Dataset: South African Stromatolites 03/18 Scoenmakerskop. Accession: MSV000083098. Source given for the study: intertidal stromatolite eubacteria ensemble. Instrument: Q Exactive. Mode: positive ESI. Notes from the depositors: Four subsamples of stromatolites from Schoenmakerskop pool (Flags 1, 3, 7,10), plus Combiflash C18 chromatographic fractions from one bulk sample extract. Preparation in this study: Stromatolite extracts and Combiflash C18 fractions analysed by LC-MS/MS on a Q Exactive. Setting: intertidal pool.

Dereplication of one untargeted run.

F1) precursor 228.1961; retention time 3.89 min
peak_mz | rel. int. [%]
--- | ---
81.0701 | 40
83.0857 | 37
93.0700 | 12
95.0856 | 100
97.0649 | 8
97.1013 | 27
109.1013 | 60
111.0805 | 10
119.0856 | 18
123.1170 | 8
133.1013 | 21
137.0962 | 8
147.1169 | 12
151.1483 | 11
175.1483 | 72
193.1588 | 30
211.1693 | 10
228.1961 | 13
Ion formula C13H26NO2+; adduct and structure open. Likely class: Fatty Acyls.
Peaks: 81.0701: C6H9+ loss of C7H17NO2 | 83.0857: C6H11+ loss of C7H15NO2 | 93.0700: C7H9+ loss of C6H17NO2 | 95.0856: C7H11+ loss of C6H15NO2 | 97.0649: C6H9O+ loss of C7H17NO | 97.1013: C7H13+ loss of C6H13NO2 | 109.1013: C8H13+ loss of C5H13NO2 | 111.0805: C7H11O+ loss of C6H15NO | 119.0856: C9H11+ loss of C4H15NO2 | 123.1170: C9H15+ loss of C4H11NO2 | 133.1013: C10H13+ loss of C3H13NO2 | 147.1169: C11H15+ loss of C2H11NO2 | 151.1483: C11H19+ loss of C2H7NO2 | 175.1483: C13H19+ loss of 2 H2O + NH3 | 193.1588: C13H21O+ loss of H2O + NH3 | 211.1693: C13H23O2+ loss of NH3 | 228.1961: C13H26NO2+ (precursor)

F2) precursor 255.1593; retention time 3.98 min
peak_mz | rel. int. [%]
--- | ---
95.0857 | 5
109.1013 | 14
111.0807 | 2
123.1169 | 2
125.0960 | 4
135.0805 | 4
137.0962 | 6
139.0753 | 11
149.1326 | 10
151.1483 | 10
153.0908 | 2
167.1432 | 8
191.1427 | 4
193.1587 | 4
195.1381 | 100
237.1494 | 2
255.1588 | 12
Ion formula C14H23O4+; adduct and structure open.
Peaks: 95.0857: C7H11+ loss of C7H12O4 | 109.1013: C8H13+ loss of C6H10O4 | 135.0805: C9H11O+ loss of C5H12O3 | 137.0962: C9H13O+ loss of C5H10O3 | 139.0753: C8H11O2+ loss of C6H12O2 | 149.1326: C11H17+ loss of C3H6O4 | 151.1483: C11H19+ loss of C3H4O4 | 167.1432: C11H19O+ loss of C3H4O3 | 191.1427: C13H19O+ loss of CH2O2 + H2O | 195.1381: C12H19O2+ loss of C2H4O2 | 255.1588: C14H23O4+ (precursor)

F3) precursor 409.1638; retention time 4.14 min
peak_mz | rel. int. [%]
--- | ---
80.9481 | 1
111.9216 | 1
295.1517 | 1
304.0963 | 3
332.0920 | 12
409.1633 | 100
Unassigned.

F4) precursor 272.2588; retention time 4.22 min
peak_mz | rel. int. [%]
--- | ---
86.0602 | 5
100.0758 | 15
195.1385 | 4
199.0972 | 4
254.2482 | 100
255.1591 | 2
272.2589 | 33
Likely formula C16H33NO2 ([M+H]+, ion C16H34NO2+).
Peaks: 86.0602: C4H8NO+ loss of C12H26O | 100.0758: C5H10NO+ loss of C11H24O | 254.2482: C16H32NO+ loss of H2O | 272.2589: C16H34NO2+ (precursor)
Structure candidates for C16H33NO2 [M+H]+, most likely first: CCCCCCCCCCCCN1CCOC(O)C1 (in silico) (11%) | something else (89%)

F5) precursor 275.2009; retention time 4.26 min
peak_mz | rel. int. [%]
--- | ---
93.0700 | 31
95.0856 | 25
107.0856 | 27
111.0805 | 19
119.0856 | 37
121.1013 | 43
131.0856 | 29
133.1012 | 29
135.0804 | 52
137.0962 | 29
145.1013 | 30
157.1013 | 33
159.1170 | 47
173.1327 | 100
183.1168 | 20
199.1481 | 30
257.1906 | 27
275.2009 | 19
Ion formula C18H27O2+; adduct and structure open. Likely class: Prenol lipids.
Peaks: 93.0700: C7H9+ loss of C11H18O2 | 95.0856: C7H11+ loss of C11H16O2 | 107.0856: C8H11+ loss of C10H16O2 | 111.0805: C7H11O+ loss of C11H16O | 119.0856: C9H11+ loss of C9H16O2 | 121.1013: C9H13+ loss of C9H14O2 | 131.0856: C10H11+ loss of C8H16O2 | 133.1012: C10H13+ loss of C8H14O2 | 135.0804: C9H11O+ loss of C9H16O | 137.0962: C9H13O+ loss of C9H14O | 145.1013: C11H13+ loss of C7H14O2 | 157.1013: C12H13+ loss of C6H14O2 | 159.1170: C12H15+ loss of C6H12O2 | 173.1327: C13H17+ loss of C5H10O2 | 199.1481: C15H19+ loss of C3H8O2 | 257.1906: C18H25O+ loss of H2O | 275.2009: C18H27O2+ (precursor)

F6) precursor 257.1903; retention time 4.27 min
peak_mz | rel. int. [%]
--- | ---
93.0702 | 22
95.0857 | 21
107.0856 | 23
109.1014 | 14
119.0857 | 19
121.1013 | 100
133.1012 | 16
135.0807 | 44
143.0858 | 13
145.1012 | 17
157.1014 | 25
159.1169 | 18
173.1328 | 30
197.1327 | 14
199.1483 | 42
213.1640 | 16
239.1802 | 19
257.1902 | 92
Ion formula C18H25O+; adduct and structure open. Likely class: Prenol lipids. Possibly an in-source product of F5.
Peaks: 93.0702: C7H9+ loss of C11H16O | 95.0857: C7H11+ loss of C11H14O | 107.0856: C8H11+ loss of C10H14O | 109.1014: C8H13+ loss of C10H12O | 119.0857: C9H11+ loss of C9H14O | 121.1013: C9H13+ loss of C9H12O | 133.1012: C10H13+ loss of C8H12O | 135.0807: C9H11O+ loss of C9H14 | 143.0858: C11H11+ loss of C7H14O | 145.1012: C11H13+ loss of C7H12O | 157.1014: C12H13+ loss of C6H12O | 159.1169: C12H15+ loss of C6H10O | 173.1328: C13H17+ loss of C5H8O | 197.1327: C15H17+ loss of C3H8O | 199.1483: C15H19+ loss of C3H6O | 213.1640: C16H21+ loss of C2H4O | 239.1802: C18H23+ loss of H2O | 257.1902: C18H25O+ (precursor)

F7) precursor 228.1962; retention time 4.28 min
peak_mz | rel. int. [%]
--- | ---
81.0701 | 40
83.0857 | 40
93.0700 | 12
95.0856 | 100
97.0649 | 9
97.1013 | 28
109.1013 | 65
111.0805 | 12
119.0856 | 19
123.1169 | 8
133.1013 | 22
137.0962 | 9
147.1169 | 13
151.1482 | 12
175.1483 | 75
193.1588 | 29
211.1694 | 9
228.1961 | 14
Ion formula C13H26NO2+; adduct and structure open. Likely class: Fatty Acyls.
Peaks: 81.0701: C6H9+ loss of C7H17NO2 | 83.0857: C6H11+ loss of C7H15NO2 | 93.0700: C7H9+ loss of C6H17NO2 | 95.0856: C7H11+ loss of C6H15NO2 | 97.0649: C6H9O+ loss of C7H17NO | 97.1013: C7H13+ loss of C6H13NO2 | 109.1013: C8H13+ loss of C5H13NO2 | 111.0805: C7H11O+ loss of C6H15NO | 119.0856: C9H11+ loss of C4H15NO2 | 123.1169: C9H15+ loss of C4H11NO2 | 133.1013: C10H13+ loss of C3H13NO2 | 147.1169: C11H15+ loss of C2H11NO2 | 151.1482: C11H19+ loss of C2H7NO2 | 175.1483: C13H19+ loss of 2 H2O + NH3 | 193.1588: C13H21O+ loss of H2O + NH3 | 211.1694: C13H23O2+ loss of NH3 | 228.1961: C13H26NO2+ (precursor)

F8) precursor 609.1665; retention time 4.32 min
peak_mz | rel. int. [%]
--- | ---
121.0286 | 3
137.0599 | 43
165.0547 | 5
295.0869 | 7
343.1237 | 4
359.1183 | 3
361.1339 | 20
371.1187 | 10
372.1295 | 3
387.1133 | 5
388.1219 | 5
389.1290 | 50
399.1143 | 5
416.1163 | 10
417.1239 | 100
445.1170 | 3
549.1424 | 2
Not annotated.

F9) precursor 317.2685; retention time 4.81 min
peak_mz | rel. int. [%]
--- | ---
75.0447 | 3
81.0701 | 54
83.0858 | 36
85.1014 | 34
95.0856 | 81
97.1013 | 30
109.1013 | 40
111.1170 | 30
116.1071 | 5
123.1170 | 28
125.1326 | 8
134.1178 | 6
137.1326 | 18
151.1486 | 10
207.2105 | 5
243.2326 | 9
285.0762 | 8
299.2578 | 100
[M+H]+ of MG 15:0, C18H36O4.
Peaks: 81.0701: C6H9+ | 83.0858: C6H11+ | 85.1014: C6H13+ | 95.0856: C7H11+ | 97.1013: C7H13+ | 109.1013: C8H13+ | 111.1170: C8H15+ | 123.1170: C9H15+ loss of C9H22O4 | 125.1326: C9H17+ loss of C9H20O4 | 137.1326: C10H17+ loss of C8H20O4 | 151.1486: C11H19+ loss of C7H18O4 | 207.2105: C15H27+ loss of C3H10O4 | 243.2326: C15H31O2+ loss of C3H6O2 | 299.2578: C18H35O3+ loss of H2O

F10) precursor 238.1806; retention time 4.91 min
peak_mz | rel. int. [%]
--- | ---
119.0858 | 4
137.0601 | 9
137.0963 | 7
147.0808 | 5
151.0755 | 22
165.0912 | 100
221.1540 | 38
Ion formula C14H24NO2+; adduct and structure open.
Peaks: 119.0858: C9H11+ loss of C5H13NO2 | 137.0601: C8H9O2+ loss of C6H15N | 137.0963: C9H13O+ loss of C5H11NO | 151.0755: C9H11O2+ loss of C5H13N | 165.0912: C10H13O2+ loss of C4H11N | 221.1540: C14H21O2+ loss of NH3

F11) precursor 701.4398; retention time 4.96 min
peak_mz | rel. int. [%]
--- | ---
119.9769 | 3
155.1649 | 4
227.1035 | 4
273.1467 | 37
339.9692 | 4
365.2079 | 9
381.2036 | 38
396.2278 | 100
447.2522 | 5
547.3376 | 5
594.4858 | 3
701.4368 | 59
Unknown.

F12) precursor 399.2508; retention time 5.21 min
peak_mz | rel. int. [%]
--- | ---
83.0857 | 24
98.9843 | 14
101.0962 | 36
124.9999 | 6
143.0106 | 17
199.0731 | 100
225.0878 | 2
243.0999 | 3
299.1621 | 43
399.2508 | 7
[M+H]+, C18H39O7P, CCCCOCCOP(=O)(OCCOCCCC)OCCOCCCC, Tri(butoxyethyl)phosphate [level 2]. Compound class: Organic phosphoric acids and derivatives.
Peaks: 83.0857: C6H11+ | 98.9843: H4O4P+ | 101.0962: C6H13O+ (piece *CCOCCCC) | 124.9999: C2H6O4P+ | 143.0106: C2H8O5P+ | 199.0731: C6H16O5P+ | 225.0878: C8H18O5P+ loss of C10H22O2 | 243.0999: C8H20O6P+ loss of C10H20O | 299.1621: C12H28O6P+ (piece *OP(=O)(OCCOCCCC)OCCOCCCC) | 399.2508: C18H40O7P+ (precursor)

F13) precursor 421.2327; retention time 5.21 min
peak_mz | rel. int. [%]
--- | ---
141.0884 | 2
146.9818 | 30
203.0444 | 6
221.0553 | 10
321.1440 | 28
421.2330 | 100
Likely formula C18H39O7P ([M+Na]+, ion C18H39NaO7P+). Likely class: Organic phosphoric acids and derivatives.
Peaks: 141.0884: C6H14NaO2+ | 146.9818: C2H5NaO4P+ | 203.0444: C6H13NaO4P+ | 221.0553: C6H15NaO5P+ | 321.1440: C12H27NaO6P+ loss of C6H12O | 421.2330: C18H39NaO7P+ (precursor)
Structure candidates for C18H39O7P [M+Na]+, most likely first: Tri(butoxyethyl)phosphate, CCCCOCCOP(=O)(OCCOCCCC)OCCOCCCC (14%) | something else (86%)

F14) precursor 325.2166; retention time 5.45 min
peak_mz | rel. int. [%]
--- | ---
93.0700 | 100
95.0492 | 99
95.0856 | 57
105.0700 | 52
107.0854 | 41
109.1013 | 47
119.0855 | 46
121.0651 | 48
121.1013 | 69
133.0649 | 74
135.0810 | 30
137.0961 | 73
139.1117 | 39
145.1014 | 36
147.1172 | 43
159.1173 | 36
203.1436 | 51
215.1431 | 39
Ion formula C22H29O2+; adduct and structure open.
Peaks: 93.0700: C7H9+ | 95.0492: C6H7O+ | 95.0856: C7H11+ | 105.0700: C8H9+ | 107.0854: C8H11+ | 109.1013: C8H13+ | 119.0855: C9H11+ | 121.0651: C8H9O+ | 121.1013: C9H13+ | 133.0649: C9H9O+ loss of C13H20O | 135.0810: C9H11O+ loss of C13H18O | 137.0961: C9H13O+ loss of C13H16O | 139.1117: C9H15O+ loss of C13H14O | 145.1014: C11H13+ loss of C11H16O2 | 147.1172: C11H15+ loss of C11H14O2 | 159.1173: C12H15+ loss of C10H14O2 | 203.1436: C14H19O+ loss of C8H10O | 215.1431: C15H19O+ loss of C7H10O

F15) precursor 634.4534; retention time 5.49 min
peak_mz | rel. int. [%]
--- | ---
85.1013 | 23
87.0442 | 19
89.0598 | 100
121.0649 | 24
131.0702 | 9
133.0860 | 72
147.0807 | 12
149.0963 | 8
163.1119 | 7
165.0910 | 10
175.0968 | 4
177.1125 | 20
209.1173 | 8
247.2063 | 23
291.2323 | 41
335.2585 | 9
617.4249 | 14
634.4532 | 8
Putatively Nonoxynol-9 (C33H60O10, [M+NH4]+): CCCCCCCCCc1ccc(OCCOCCOCCOCCOCCOCCOCCOCCOCCO)cc1. (Benzenoids > Phenol ethers).
Peaks: 85.1013: C6H13+ (piece *CCCCCC) | 87.0442: C4H7O2+ | 89.0598: C4H9O2+ (piece *CCOCCO) | 121.0649: C8H9O+ | 131.0702: C6H11O3+ | 133.0860: C6H13O3+ (piece *CCOCCOCCO) | 147.0807: C10H11O+ | 149.0963: C10H13O+ | 163.1119: C11H15O+ | 165.0910: C10H13O2+ | 175.0968: C8H15O4+ | 177.1125: C8H17O4+ (piece *CCOCCOCCOCCO) | 209.1173: C12H17O3+ | 247.2063: C17H27O+ (piece *CCOc1ccc(CCCCCCCCC)cc1) | 291.2323: C19H31O2+ (piece *CCOCCOc1ccc(CCCCCCCCC)cc1) | 335.2585: C21H35O3+ (piece *CCOCCOCCOc1ccc(CCCCCCCCC)cc1) | 617.4249: C33H61O10+ loss of NH3 | 634.4532: C33H64NO10+ (precursor)

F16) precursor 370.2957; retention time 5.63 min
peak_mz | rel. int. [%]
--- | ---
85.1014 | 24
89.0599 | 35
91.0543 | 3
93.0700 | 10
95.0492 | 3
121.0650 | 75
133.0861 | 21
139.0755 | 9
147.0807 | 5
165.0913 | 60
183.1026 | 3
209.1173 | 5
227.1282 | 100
Likely formula C21H36O4 ([M+NH4]+, ion C21H40NO4+).
Peaks: 85.1014: C6H13+ | 93.0700: C7H9+ | 121.0650: C8H9O+ | 139.0755: C8H11O2+ | 147.0807: C10H11O+ | 165.0913: C10H13O2+ | 227.1282: C12H19O4+ loss of C9H21N
Structure candidates for C21H36O4 [M+NH4]+, most likely first: CCCCCCC(C)(C)c1ccc(OCCOCCOCCO)cc1 (29%) | something else (71%)

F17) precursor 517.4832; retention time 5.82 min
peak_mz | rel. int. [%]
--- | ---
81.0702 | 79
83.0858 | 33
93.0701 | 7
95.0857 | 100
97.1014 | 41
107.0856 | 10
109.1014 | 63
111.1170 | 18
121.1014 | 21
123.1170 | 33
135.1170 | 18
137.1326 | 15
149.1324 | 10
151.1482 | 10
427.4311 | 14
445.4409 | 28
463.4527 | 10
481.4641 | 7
Likely formula C31H64O5 ([M+H]+, ion C31H65O5+). Likely class: Fatty Acyls.
Peaks: 81.0702: C6H9+ | 83.0858: C6H11+ | 93.0701: C7H9+ | 95.0857: C7H11+ | 97.1014: C7H13+ | 107.0856: C8H11+ | 109.1014: C8H13+ | 111.1170: C8H15+ | 121.1014: C9H13+ | 123.1170: C9H15+ | 135.1170: C10H15+ | 137.1326: C10H17+ | 149.1324: C11H17+ | 151.1482: C11H19+ | 427.4311: C31H55+ loss of H10O5 | 445.4409: C31H57O+ loss of H8O4 | 463.4527: C31H59O2+ loss of 3 H2O | 481.4641: C31H61O3+ loss of 2 H2O

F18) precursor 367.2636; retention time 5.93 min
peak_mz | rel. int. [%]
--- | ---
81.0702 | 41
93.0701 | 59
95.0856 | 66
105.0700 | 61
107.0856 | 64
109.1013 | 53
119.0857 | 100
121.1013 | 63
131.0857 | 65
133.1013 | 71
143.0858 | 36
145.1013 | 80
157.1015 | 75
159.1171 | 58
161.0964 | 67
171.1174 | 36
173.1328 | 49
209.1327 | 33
Ion formula C25H35O2+; adduct and structure open.
Peaks: 81.0702: C6H9+ | 93.0701: C7H9+ | 95.0856: C7H11+ | 105.0700: C8H9+ | 107.0856: C8H11+ | 109.1013: C8H13+ | 119.0857: C9H11+ | 121.1013: C9H13+ | 131.0857: C10H11+ | 133.1013: C10H13+ | 143.0858: C11H11+ | 145.1013: C11H13+ | 157.1015: C12H13+ | 159.1171: C12H15+ | 161.0964: C11H13O+ | 171.1174: C13H15+ loss of C12H20O2 | 173.1328: C13H17+ loss of C12H18O2 | 209.1327: C16H17+ loss of C9H18O2
Structure candidates, most likely first: CC(C=O)=CC=CC=C(C)C=CC=C(C)C=CC1C(C)=CC(O)CC1(C)C as [M+H]+ (19%) | CC(C=O)=CC=CC=C(C)C=CC=C(C)C=CC1(O)C(C)(C)CCCC1(C)O as [M+H-H2O]+ (8%) | something else (73%)

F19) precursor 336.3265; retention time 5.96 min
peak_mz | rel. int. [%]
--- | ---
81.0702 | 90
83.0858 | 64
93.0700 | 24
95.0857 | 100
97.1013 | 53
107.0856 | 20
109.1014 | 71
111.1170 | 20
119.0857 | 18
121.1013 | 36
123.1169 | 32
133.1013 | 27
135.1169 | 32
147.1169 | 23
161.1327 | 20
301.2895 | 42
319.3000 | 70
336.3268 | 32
Likely formula C22H41NO ([M+H]+, ion C22H42NO+).
Peaks: 81.0702: C6H9+ | 83.0858: C6H11+ | 93.0700: C7H9+ | 95.0857: C7H11+ | 97.1013: C7H13+ | 107.0856: C8H11+ | 109.1014: C8H13+ | 111.1170: C8H15+ | 119.0857: C9H11+ | 121.1013: C9H13+ | 123.1169: C9H15+ | 133.1013: C10H13+ | 135.1169: C10H15+ | 147.1169: C11H15+ loss of C11H27NO | 161.1327: C12H17+ loss of C10H25NO | 301.2895: C22H37+ loss of H2O + NH3 | 319.3000: C22H39O+ loss of NH3 | 336.3268: C22H42NO+ (precursor)

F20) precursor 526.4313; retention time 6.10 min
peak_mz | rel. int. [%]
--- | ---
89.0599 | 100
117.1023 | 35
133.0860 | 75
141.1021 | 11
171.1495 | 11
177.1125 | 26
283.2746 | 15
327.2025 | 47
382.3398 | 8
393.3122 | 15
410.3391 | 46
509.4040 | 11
Likely formula C27H56O8 ([M+NH4]+, ion C27H60NO8+). Likely class: Organooxygen compounds.
Peaks: 327.2025: C14H31O8+ loss of C13H29N | 509.4040: C27H57O8+ loss of NH3
Structure candidates for C27H56O8 [M+NH4]+, most likely first: CCCCCCCCCCCCCOCCOCCOCCOCCOCCOCCOCCO (19%) | CCCCCCCCCCCC(C)OCCOCCOCCOCCOCCOCCOCCO (in silico) (10%) | something else (71%)

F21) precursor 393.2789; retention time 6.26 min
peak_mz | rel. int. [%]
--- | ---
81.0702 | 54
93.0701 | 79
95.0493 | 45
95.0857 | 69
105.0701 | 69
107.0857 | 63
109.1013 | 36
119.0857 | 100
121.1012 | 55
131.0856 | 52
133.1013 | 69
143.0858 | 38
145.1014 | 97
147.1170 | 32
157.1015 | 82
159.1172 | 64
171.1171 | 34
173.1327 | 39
Likely formula C27H36O2 ([M+H]+, ion C27H37O2+). Likely class: Prenol lipids.
Peaks: 81.0702: C6H9+ | 93.0701: C7H9+ | 95.0493: C6H7O+ | 95.0857: C7H11+ | 105.0701: C8H9+ | 107.0857: C8H11+ | 109.1013: C8H13+ | 119.0857: C9H11+ | 121.1012: C9H13+ | 131.0856: C10H11+ | 133.1013: C10H13+ | 143.0858: C11H11+ | 145.1014: C11H13+ | 147.1170: C11H15+ | 157.1015: C12H13+ | 159.1172: C12H15+ | 171.1171: C13H15+ | 173.1327: C13H17+
Structure candidates for C27H36O2 [M+H]+, most likely first: 3-hydroxy-10'-apo-alpha-carotenal, CC(C=CC=O)=CC=CC=C(C)C=CC=C(C)C=CC1C(C)=CC(O)CC1(C)C (34%) | something else (66%)

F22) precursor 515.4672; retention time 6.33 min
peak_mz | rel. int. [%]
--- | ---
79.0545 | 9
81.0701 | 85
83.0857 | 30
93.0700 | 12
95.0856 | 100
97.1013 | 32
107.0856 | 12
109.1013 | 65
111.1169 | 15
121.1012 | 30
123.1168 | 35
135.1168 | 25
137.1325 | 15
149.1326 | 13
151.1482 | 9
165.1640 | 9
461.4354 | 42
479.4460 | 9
Likely formula C31H62O5 ([M+H]+, ion C31H63O5+).
Peaks: 79.0545: C6H7+ | 81.0701: C6H9+ | 83.0857: C6H11+ | 93.0700: C7H9+ | 95.0856: C7H11+ | 97.1013: C7H13+ | 107.0856: C8H11+ | 109.1013: C8H13+ | 111.1169: C8H15+ | 121.1012: C9H13+ | 123.1168: C9H15+ | 135.1168: C10H15+ | 137.1325: C10H17+ | 149.1326: C11H17+ | 151.1482: C11H19+ | 165.1640: C12H21+ | 461.4354: C31H57O2+ loss of 3 H2O | 479.4460: C31H59O3+ loss of 2 H2O
Structure candidates for C31H62O5 [M+H]+, most likely first: 2-[2,2,3,3-tetrakis(2-hydroxyethyl)cyclohenicosyl]ethanol, OCCC1CCCCCCCCCCCCCCCCCCC(CCO)(CCO)C1(CCO)CCO (12%) | [2,2,3,3-tetrakis(hydroxymethyl)cyclohexacosyl]methanol, OCC1CCCCCCCCCCCCCCCCCCCCCCCC(CO)(CO)C1(CO)CO (6%) | something else (82%)

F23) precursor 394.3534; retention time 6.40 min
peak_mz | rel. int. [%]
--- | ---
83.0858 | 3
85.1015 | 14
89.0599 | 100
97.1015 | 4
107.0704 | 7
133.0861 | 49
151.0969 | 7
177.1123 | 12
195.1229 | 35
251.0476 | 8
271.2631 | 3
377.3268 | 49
Likely formula C21H44O5 ([M+NH4]+, ion C21H48NO5+). Likely class: Organooxygen compounds.
Peaks: 85.1015: C6H13+ | 107.0704: C4H11O3+ | 151.0969: C6H15O4+ | 195.1229: C8H19O5+ loss of C13H29N | 377.3268: C21H45O5+ loss of NH3
Structure candidates for C21H44O5 [M+NH4]+, most likely first: 2-[2-[2-(2-tridecoxyethoxy)ethoxy]ethoxy]ethanol, CCCCCCCCCCCCCOCCOCCOCCOCCO (39%) | 2-[2-[2-[2-(11-methyldodecoxy)ethoxy]ethoxy]ethoxy]ethanol, CC(C)CCCCCCCCCCOCCOCCOCCOCCO (11%) | CCCCCCCCCC(C)CCOCCOCCOCCOCCO (in silico) (3%) | something else (47%)

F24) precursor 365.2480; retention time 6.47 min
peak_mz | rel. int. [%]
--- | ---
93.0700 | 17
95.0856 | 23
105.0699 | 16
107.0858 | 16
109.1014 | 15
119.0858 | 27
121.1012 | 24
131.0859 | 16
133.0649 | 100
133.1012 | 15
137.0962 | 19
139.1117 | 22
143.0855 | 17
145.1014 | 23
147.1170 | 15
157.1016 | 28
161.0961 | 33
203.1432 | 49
Likely formula C25H32O2 ([M+H]+, ion C25H33O2+). Likely class: Prenol lipids.
Peaks: 93.0700: C7H9+ | 95.0856: C7H11+ | 105.0699: C8H9+ | 107.0858: C8H11+ | 109.1014: C8H13+ | 119.0858: C9H11+ | 121.1012: C9H13+ | 131.0859: C10H11+ | 133.0649: C9H9O+ | 133.1012: C10H13+ | 137.0962: C9H13O+ | 139.1117: C9H15O+ | 143.0855: C11H11+ | 145.1014: C11H13+ | 147.1170: C11H15+ | 157.1016: C12H13+ | 161.0961: C11H13O+ | 203.1432: C14H19O+ loss of C11H14O
Structure candidates for C25H32O2 [M+H]+, most likely first: CC(C=O)=CC=CC=C(C)C=CC=C(C)C=CC1=C(C)C(=O)CCC1(C)C (in silico) (9%) | CC(C=CC1=C(O)CCCC1(C)C)=CC=CC(C)=Cc1ccc(O)c(C)c1 (4%) | something else (87%)

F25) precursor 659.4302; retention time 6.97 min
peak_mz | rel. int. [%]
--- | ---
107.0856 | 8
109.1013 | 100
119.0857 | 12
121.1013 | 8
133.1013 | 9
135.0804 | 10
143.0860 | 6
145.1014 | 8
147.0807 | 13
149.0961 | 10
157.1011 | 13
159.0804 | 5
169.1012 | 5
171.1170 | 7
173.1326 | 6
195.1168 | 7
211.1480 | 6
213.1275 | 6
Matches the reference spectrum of Fucoxanthin. Formula C42H58O6, ion [M+H]+, structure CC(=O)OC1CC(C)(C)C(=C=CC(C)=CC=CC(C)=CC=CC=C(C)C=CC=C(C)C(=O)CC23OC2(C)CC(O)CC3(C)C)C(C)(O)C1. (Lipids and lipid-like molecules / Prenol lipids).
Peaks: 107.0856: C8H11+ | 109.1013: C8H13+ | 119.0857: C9H11+ | 121.1013: C9H13+ | 133.1013: C10H13+ | 135.0804: C9H11O+ | 143.0860: C11H11+ | 145.1014: C11H13+ | 147.0807: C10H11O+ | 149.0961: C10H13O+ | 157.1011: C12H13+ | 159.0804: C11H11O+ | 169.1012: C13H13+ | 171.1170: C13H15+ | 173.1326: C13H17+ | 195.1168: C15H15+ | 211.1480: C16H19+ | 213.1275: C15H17O+

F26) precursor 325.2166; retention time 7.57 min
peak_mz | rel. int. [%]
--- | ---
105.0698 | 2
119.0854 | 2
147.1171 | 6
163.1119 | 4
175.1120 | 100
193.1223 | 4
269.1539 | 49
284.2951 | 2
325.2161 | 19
Ion formula C22H29O2+; adduct and structure open.
Peaks: 147.1171: C11H15+ loss of C11H14O2 | 175.1120: C12H15O+ loss of C10H14O | 193.1223: C12H17O2+ loss of C10H12 | 269.1539: C18H21O2+ loss of C4H8 | 325.2161: C22H29O2+ (precursor)

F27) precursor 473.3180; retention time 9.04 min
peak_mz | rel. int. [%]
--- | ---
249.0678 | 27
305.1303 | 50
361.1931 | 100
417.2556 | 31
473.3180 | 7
Likely formula C29H45O3P ([M+H]+, ion C29H46O3P+).
Peaks: 249.0678: C13H14O3P+ | 305.1303: C17H22O3P+ loss of C12H24 | 361.1931: C21H30O3P+ loss of C8H16 | 417.2556: C25H38O3P+ loss of C4H8 | 473.3180: C29H46O3P+ (precursor)
Structure candidates for C29H45O3P [M+H]+, most likely first: CC(C)(C)c1ccc(OP(C)(=O)Oc2ccc(C(C)(C)C)cc2C(C)(C)C)c(C(C)(C)C)c1 (25%) | bis(2,4-ditert-butylphenyl) methyl phosphite, COP(Oc1ccc(C(C)(C)C)cc1C(C)(C)C)Oc1ccc(C(C)(C)C)cc1C(C)(C)C (14%) | Cc1cc(C(C)(C)C)c(OP(O)Oc2ccc(C(C)(C)C)cc2C(C)(C)C)c(C(C)(C)C)c1 (11%) | something else (50%)

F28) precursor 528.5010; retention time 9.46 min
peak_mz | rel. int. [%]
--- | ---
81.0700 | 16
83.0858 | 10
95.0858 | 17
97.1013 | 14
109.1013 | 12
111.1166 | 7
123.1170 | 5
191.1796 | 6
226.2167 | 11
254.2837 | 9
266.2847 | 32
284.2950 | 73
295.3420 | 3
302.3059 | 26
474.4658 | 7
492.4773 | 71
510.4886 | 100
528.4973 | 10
Likely formula C32H65NO4 ([M+H]+, ion C32H66NO4+). Likely class: Sphingolipids.
Peaks: 81.0700: C6H9+ | 83.0858: C6H11+ | 95.0858: C7H11+ | 97.1013: C7H13+ | 109.1013: C8H13+ | 111.1166: C8H15+ | 123.1170: C9H15+ | 191.1796: C14H23+ | 226.2167: C14H28NO+ | 254.2837: C17H36N+ | 266.2847: C18H36N+ | 284.2950: C18H38NO+ | 302.3059: C18H40NO2+ | 474.4658: C32H60NO+ loss of 3 H2O | 492.4773: C32H62NO2+ loss of 2 H2O | 510.4886: C32H64NO3+ loss of H2O | 528.4973: C32H66NO4+ (precursor)

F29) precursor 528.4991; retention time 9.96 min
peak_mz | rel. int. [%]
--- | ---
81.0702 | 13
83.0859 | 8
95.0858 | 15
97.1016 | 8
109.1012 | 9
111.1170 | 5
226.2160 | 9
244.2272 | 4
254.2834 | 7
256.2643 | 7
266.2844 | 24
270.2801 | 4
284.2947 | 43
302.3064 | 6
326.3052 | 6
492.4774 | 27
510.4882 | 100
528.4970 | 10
Likely formula C32H65NO4 ([M+H]+, ion C32H66NO4+).
Peaks: 81.0702: C6H9+ | 83.0859: C6H11+ | 95.0858: C7H11+ | 97.1016: C7H13+ | 109.1012: C8H13+ | 111.1170: C8H15+ | 226.2160: C14H28NO+ | 254.2834: C17H36N+ | 256.2643: C16H34NO+ | 266.2844: C18H36N+ | 270.2801: C17H36NO+ | 284.2947: C18H38NO+ | 302.3064: C18H40NO2+ | 326.3052: C20H40NO2+ | 492.4774: C32H62NO2+ loss of 2 H2O | 510.4882: C32H64NO3+ loss of H2O | 528.4970: C32H66NO4+ (precursor)
